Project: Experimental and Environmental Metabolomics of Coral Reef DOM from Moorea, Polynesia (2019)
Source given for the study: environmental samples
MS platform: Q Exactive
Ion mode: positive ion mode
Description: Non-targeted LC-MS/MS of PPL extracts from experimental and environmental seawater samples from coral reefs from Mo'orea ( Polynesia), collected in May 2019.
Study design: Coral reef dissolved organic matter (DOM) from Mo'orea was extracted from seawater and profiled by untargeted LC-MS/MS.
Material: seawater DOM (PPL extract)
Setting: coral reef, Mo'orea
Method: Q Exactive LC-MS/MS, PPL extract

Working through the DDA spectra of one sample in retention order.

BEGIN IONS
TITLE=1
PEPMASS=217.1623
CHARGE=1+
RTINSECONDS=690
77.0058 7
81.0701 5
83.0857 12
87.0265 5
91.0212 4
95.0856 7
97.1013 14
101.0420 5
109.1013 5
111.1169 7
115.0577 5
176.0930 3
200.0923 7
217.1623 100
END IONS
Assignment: C12H25OS+; most likely C12H24OS as [M+H]+. No structure assigned.
Fragment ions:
  77.0058 C2H5OS+
  81.0701 C6H9+
  83.0857 C6H11+
  87.0265 C4H7S+
  91.0212 C3H7OS+
  95.0856 C7H11+
  97.1013 C7H13+
  101.0420 C5H9S+
  109.1013 C8H13+
  111.1169 C8H15+
  115.0577 C6H11S+
  217.1623 C12H25OS+ (precursor)
Candidates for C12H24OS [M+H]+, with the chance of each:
  CCCCCCCCCCCC=S=O (in silico): 15%
  other: 85%

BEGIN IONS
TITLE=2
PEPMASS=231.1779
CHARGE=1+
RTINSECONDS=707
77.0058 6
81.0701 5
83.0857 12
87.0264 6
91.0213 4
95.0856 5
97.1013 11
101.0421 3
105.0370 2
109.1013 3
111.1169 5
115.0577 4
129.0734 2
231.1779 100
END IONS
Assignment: C13H27OS+; most likely C13H26OS as [M+H]+. No structure assigned.
Fragment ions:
  77.0058 C2H5OS+
  81.0701 C6H9+
  83.0857 C6H11+
  87.0264 C4H7S+
  91.0213 C3H7OS+
  95.0856 C7H11+
  97.1013 C7H13+
  101.0421 C5H9S+
  105.0370 C4H9OS+
  109.1013 C8H13+
  111.1169 C8H15+
  115.0577 C6H11S+
  129.0734 C7H13S+
  231.1779 C13H27OS+ (precursor)

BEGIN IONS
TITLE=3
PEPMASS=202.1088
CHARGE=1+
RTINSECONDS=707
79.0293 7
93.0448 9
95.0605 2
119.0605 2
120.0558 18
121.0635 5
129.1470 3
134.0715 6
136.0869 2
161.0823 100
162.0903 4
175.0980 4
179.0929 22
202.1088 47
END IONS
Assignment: Ion formula C10H12N5+; adduct and structure open.
Fragment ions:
  79.0293 C4H3N2+
  93.0448 C5H5N2+
  120.0558 C6H6N3+ (loss of C4H6N2)
  134.0715 C7H8N3+ (loss of C3H4N2)
  161.0823 C8H9N4+ (loss of C2H3N)
  175.0980 C9H11N4+ (loss of HCN)
  202.1088 C10H12N5+ (precursor)

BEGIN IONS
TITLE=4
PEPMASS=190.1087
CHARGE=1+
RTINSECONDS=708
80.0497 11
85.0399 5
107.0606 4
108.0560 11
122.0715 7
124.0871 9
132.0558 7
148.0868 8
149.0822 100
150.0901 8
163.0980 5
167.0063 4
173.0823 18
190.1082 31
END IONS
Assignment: Ion formula C9H12N5+; adduct and structure open.
Fragment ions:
  80.0497 C5H6N+
  107.0606 C6H7N2+ (loss of C3H5N3)
  108.0560 C5H6N3+ (loss of C4H6N2)
  122.0715 C6H8N3+ (loss of C3H4N2)
  124.0871 C6H10N3+ (loss of C3H2N2)
  132.0558 C7H6N3+ (loss of C2H6N2)
  148.0868 C8H10N3+ (loss of CH2N2)
  149.0822 C7H9N4+ (loss of C2H3N)
  163.0980 C8H11N4+ (loss of HCN)
  173.0823 C9H9N4+ (loss of NH3)
  190.1082 C9H12N5+ (precursor)

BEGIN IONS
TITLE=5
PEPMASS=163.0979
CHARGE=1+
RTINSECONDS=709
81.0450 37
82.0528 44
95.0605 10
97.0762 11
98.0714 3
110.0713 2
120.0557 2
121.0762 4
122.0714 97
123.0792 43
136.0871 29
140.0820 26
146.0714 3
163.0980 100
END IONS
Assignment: Ion formula C8H11N4+; adduct and structure open.
Fragment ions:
  81.0450 C4H5N2+ (loss of C4H6N2)
  95.0605 C5H7N2+ (loss of C3H4N2)
  97.0762 C5H9N2+ (loss of C3H2N2)
  122.0714 C6H8N3+ (loss of C2H3N)
  123.0792 C6H9N3+•
  136.0871 C7H10N3+ (loss of HCN)
  163.0980 C8H11N4+ (precursor)
